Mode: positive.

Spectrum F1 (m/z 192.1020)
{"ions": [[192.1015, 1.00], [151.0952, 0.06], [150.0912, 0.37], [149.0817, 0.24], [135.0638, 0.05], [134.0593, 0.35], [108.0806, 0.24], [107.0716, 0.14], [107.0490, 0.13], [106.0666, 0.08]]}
Ion formula C11H14NO2+; adduct and structure open. Likely class: Pyridines and derivatives. (p = 1.00). Elutes at 164 s.
Annotated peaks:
- 107.0490 C7H7O+ (loss of C4H7NO)
- 108.0806 C7H10N+ (loss of C4H4O2)
- 134.0593 C8H8NO+ (loss of C3H6O)
- 150.0912 C9H12NO+ (loss of C2H2O)
- 192.1015 precursor

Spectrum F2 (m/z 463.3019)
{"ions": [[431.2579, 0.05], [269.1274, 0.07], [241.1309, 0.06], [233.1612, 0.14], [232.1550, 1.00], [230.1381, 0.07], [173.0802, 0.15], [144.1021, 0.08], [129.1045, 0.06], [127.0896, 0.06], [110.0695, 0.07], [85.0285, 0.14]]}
Ion formula C22H43N2O8+; adduct and structure open. (p = 0.97). Elutes at 49 s.
Annotated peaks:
- 85.0285 C4H5O2+
- 144.1021 C7H14NO2+
- 173.0802 C8H13O4+
- 230.1381 C11H20NO4+
- 232.1550 C11H22NO4+

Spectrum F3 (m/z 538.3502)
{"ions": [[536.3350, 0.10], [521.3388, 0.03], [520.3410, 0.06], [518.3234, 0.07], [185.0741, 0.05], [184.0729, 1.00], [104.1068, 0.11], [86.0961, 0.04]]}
Likely formula C26H52NO8P ([M+H]+, ion C26H53NO8P+). Likely class: Glycerophospholipids. (p = 0.98). Elutes at 365 s.
Annotated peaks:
- 86.0961 C5H12N+
- 104.1068 C5H14NO+
- 184.0729 C5H15NO4P+
- 520.3410 C26H51NO7P+ (loss of H2O)

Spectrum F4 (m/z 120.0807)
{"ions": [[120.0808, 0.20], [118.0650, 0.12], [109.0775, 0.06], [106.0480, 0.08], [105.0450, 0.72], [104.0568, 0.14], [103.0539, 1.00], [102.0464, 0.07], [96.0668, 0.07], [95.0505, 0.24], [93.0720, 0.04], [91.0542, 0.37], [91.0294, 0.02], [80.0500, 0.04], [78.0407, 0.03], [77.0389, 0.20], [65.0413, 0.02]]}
Ion formula C8H10N+; adduct and structure open. Possibly formed in the source. (p = 1.00). Elutes at 28 s.
Annotated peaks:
- 77.0389 C6H5+ (loss of C2H5N)
- 91.0542 C7H7+ (loss of CH3N)
- 103.0539 C8H7+ (loss of NH3)
- 120.0808 precursor

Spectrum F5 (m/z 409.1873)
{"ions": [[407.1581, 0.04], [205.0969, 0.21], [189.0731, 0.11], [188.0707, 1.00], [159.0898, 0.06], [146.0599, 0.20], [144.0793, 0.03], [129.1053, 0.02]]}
Ion formula C22H25N4O4+; adduct and structure open. Likely class: Indoles and derivatives. (p = 0.99). Elutes at 55 s.
Candidates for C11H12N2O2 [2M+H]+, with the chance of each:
- Tryptophan, NC(Cc1c[nH]c2ccccc12)C(=O)O, p=30%
- something else, p=70%
Annotated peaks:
- 146.0599 C9H8NO+
- 188.0707 C11H10NO2+
- 205.0969 C11H13N2O2+

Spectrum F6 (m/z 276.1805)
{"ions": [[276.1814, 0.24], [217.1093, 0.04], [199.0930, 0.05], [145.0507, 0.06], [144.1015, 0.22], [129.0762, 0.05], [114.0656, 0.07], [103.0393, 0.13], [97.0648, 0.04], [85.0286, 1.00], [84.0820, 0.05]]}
acylcarnitine; CAR 6:0;O; C13H25NO5; [M+H]+. Elutes at 67 s.
Annotated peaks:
- 85.0286 C4H5O2+ (loss of C9H21NO3)
- 97.0648 C6H9O+ (loss of C7H17NO4)
- 103.0393 C4H7O3+ (loss of C9H19NO2)
- 144.1015 C7H14NO2+ (loss of C6H12O3)
- 276.1814 precursor

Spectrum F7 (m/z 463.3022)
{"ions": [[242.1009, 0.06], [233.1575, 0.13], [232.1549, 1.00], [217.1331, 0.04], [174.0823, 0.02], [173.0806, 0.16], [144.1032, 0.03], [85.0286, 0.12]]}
Ion formula C22H43N2O8+; adduct and structure open. (p = 0.97). Elutes at 43 s.
Annotated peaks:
- 85.0286 C4H5O2+
- 173.0806 C8H13O4+
- 217.1331 C13H17N2O+
- 232.1549 C11H22NO4+

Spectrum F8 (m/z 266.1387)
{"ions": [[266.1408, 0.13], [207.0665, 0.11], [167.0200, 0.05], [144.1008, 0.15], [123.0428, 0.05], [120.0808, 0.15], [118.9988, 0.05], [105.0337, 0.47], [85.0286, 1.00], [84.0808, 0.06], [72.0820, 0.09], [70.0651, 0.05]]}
Ion formula C14H20NO4+; adduct and structure open. (p = 1.00). Elutes at 135 s.
Candidates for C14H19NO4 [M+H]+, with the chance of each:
- Benzoyl-carnitine, C[N+](C)(C)CC(CC(=O)[O-])OC(=O)c1ccccc1, p=30%
- something else, p=70%
Annotated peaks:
- 70.0651 C4H8N+ (loss of C10H12O4)
- 84.0808 C5H10N+ (loss of C9H10O4)
- 85.0286 C4H5O2+ (loss of C10H15NO2)
- 105.0337 C7H5O+ (loss of C7H15NO3)
- 120.0808 C8H10N+ (loss of C6H10O4)
- 266.1408 precursor

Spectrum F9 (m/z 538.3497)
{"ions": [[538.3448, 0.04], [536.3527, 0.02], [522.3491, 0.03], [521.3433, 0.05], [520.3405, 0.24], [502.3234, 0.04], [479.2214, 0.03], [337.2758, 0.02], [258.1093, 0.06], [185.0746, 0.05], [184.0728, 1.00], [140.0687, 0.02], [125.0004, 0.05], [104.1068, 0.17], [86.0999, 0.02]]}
Likely formula C26H52NO8P ([M+H]+, ion C26H53NO8P+). Likely class: Glycerophospholipids. (p = 0.96). Elutes at 360 s.
Annotated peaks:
- 104.1068 C5H14NO+
- 125.0004 C2H6O4P+
- 184.0728 C5H15NO4P+
- 258.1093 C8H21NO6P+
- 520.3405 C26H51NO7P+ (loss of H2O)
- 538.3448 precursor

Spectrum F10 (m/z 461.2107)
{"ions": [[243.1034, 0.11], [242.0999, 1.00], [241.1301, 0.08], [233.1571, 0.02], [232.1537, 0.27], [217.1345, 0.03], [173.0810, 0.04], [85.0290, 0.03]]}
Ion formula C18H34N2NaO10+; adduct and structure open. (p = 0.97). Elutes at 39 s.
Annotated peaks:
- 173.0810 C8H13O4+
- 232.1537 C11H22NO4+
- 242.0999 C9H17NNaO5+

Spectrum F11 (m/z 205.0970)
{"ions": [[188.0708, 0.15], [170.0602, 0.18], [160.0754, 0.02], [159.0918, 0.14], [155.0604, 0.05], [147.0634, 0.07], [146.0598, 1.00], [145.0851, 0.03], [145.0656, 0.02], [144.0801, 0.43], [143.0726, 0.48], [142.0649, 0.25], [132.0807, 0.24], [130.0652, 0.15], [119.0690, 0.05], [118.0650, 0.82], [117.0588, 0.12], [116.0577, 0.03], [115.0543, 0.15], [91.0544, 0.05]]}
[M+H]+ of Tryptophan (C11H12N2O2); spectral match. NC(Cc1c[nH]c2ccccc12)C(=O)O Stereochemistry is not determined. Elutes at 50 s.
Annotated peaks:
- 91.0544 C7H7+ (loss of C4H6N2O2)
- 115.0543 C9H7+ (loss of C2H6N2O2)
- 118.0650 C8H8N+ (*c1c[nH]c2ccccc12)
- 130.0652 C9H8N+ indolylmethyl (quinolinium)
- 132.0807 C9H10N+ (*Cc1c[nH]c2ccccc12)
- 142.0649 C10H8N+ (loss of CH5NO2)
- 143.0726 C10H9N+•
- 144.0801 C10H10N+ (loss of CH3NO2)
- 146.0598 C9H8NO+ (loss of C2H5NO)
- 159.0918 C10H11N2+ tryptophan immonium
- 170.0602 C11H8NO+ (loss of H2O + NH3)
- 188.0708 C11H10NO2+ (loss of NH3)

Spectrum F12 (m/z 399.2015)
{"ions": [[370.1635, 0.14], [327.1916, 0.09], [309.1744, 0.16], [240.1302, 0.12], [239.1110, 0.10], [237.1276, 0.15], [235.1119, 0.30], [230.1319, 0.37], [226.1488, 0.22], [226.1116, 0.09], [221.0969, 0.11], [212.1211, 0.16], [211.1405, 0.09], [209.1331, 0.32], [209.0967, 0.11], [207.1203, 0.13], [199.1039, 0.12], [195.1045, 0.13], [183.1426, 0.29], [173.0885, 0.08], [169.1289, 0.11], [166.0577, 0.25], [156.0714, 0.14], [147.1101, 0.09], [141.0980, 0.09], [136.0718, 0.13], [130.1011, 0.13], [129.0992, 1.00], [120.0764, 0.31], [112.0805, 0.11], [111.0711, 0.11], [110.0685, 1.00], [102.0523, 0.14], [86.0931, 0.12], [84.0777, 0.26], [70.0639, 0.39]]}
Not annotated. Elutes at 197 s.

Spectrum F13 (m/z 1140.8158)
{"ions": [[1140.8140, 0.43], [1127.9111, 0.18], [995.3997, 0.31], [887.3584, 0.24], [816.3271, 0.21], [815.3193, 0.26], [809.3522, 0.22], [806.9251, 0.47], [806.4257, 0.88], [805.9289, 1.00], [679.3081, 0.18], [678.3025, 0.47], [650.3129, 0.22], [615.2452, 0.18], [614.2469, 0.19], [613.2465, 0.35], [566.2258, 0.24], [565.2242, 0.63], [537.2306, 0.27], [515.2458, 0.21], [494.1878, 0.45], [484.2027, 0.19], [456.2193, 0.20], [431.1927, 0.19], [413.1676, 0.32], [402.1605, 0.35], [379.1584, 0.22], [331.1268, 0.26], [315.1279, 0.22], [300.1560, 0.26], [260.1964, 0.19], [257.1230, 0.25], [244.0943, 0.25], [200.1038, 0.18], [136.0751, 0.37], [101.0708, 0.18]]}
Unknown. Elutes at 275 s.

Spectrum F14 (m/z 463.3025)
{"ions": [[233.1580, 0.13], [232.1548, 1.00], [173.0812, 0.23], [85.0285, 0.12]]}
Ion formula C22H43N2O8+; adduct and structure open. (p = 0.97). Elutes at 44 s.
Annotated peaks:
- 85.0285 C4H5O2+
- 173.0812 C8H13O4+
- 232.1548 C11H22NO4+

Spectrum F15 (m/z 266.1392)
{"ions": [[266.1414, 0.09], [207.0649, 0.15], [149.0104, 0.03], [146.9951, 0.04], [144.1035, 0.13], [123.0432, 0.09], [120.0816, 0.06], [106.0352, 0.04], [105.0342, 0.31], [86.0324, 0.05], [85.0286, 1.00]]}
Ion formula C14H20NO4+; adduct and structure open. (p = 1.00). Elutes at 136 s.
Candidates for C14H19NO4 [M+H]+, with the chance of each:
- Benzoyl-carnitine, C[N+](C)(C)CC(CC(=O)[O-])OC(=O)c1ccccc1, p=30%
- something else, p=70%
Annotated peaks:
- 85.0286 C4H5O2+ (loss of C10H15NO2)
- 105.0342 C7H5O+ (loss of C7H15NO3)
- 120.0816 C8H10N+ (loss of C6H10O4)
- 123.0432 C7H7O2+ (loss of C7H13NO2)
- 207.0649 C11H11O4+ (loss of C3H9N)
- 266.1414 precursor

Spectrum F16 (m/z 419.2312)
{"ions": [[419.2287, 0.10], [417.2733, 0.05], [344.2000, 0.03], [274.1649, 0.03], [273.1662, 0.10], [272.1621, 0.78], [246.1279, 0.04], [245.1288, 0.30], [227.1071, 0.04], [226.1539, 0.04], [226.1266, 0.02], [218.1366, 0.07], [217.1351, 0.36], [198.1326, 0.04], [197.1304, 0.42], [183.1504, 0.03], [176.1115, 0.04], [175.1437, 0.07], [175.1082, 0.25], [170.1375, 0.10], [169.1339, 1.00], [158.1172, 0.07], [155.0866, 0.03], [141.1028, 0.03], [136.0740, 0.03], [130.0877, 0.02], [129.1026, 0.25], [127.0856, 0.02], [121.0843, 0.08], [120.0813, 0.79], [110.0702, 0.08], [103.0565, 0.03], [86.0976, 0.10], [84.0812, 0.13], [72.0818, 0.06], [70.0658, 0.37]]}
Likely formula C21H30N4O5 ([M+H]+, ion C21H31N4O5+). (p = 0.96). Elutes at 205 s.
Candidates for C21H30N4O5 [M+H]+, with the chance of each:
- CC(C)C(NC(=O)C1CCCN1C(=O)C(N)Cc1ccccc1)C(=O)NCC(=O)O (in silico), p=23%
- something else, p=77%
Annotated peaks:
- 70.0658 C4H8N+
- 84.0812 C5H10N+
- 120.0813 C8H10N+
- 129.1026 C6H13N2O+
- 158.1172 C8H16NO2+
- 169.1339 C9H17N2O+
- 175.1082 C7H15N2O3+
- 175.1437 C8H19N2O2+
- 245.1288 C14H17N2O2+ (loss of C7H14N2O3)
- 419.2287 precursor

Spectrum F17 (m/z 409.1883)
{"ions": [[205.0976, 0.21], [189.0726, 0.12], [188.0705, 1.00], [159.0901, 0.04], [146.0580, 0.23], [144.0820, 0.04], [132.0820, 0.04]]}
Ion formula C22H25N4O4+; adduct and structure open. Likely class: Indoles and derivatives. (p = 0.99). Elutes at 54 s.
Candidates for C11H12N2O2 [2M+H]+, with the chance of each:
- Tryptophan, NC(Cc1c[nH]c2ccccc12)C(=O)O, p=30%
- something else, p=70%
Annotated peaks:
- 188.0705 C11H10NO2+
- 205.0976 C11H13N2O2+

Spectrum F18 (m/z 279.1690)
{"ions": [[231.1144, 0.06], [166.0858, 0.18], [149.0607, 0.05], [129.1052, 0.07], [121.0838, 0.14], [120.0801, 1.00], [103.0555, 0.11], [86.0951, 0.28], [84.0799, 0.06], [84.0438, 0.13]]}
Not annotated. Elutes at 200 s.

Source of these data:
Source given for the study: food metagenome
Instrument: maXis
Extract: ethanol
Treatment: raw
Material: duck (breast) raw
Method: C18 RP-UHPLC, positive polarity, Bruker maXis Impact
Data set: GFOP - Food - Plate5 meat
Repository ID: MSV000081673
